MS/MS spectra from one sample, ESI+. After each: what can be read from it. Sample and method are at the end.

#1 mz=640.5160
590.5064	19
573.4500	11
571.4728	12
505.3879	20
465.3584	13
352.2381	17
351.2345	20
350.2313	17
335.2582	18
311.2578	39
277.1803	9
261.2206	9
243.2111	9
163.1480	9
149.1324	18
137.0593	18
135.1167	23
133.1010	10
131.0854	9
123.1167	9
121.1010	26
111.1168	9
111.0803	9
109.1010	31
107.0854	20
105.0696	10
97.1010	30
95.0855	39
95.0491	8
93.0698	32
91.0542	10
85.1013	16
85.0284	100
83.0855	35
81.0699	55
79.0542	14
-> C37H70NO7+; most likely C37H66O7 as [M+NH4]+. No structure assigned. Retention 10.0 min.

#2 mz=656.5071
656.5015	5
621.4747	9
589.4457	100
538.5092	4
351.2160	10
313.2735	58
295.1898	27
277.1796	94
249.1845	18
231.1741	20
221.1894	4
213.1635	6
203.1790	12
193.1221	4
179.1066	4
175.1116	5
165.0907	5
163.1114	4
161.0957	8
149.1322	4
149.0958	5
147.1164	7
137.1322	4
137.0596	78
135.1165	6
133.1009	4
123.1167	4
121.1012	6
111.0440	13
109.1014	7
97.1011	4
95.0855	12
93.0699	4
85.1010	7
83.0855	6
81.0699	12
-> C37H70NO8+; most likely C37H66O8 as [M+NH4]+. No structure assigned. Retention 10.0 min.

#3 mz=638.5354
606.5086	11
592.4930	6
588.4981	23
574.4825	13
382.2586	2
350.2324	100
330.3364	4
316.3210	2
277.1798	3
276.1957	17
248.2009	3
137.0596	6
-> Tentative composition C38H72NO6+. Retention 10.1 min.

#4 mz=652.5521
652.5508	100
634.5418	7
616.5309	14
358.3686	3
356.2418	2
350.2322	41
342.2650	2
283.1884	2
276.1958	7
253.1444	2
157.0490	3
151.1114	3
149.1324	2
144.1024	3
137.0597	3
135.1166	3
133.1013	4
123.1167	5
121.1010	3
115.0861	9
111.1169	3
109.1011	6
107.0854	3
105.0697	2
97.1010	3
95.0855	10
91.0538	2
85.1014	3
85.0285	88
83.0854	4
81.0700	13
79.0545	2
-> Formula C39H73NO6 ([M+H]+), rings plus double bonds: 4. No structure assigned. Retention 10.1 min.

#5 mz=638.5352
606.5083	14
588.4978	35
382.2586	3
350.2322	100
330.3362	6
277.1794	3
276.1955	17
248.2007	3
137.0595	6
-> Tentative composition C38H72NO6+. Retention 10.1 min.

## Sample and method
Sample origin: Tunicata
Acquired on: 6545 Q-TOF LC/MS
Preparation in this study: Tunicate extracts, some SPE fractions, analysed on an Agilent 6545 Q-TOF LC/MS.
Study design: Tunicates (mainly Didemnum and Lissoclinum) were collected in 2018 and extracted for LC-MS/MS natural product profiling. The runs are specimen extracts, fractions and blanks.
Method: Agilent 6545 Q-TOF LC/MS
Material: tunicate
Project: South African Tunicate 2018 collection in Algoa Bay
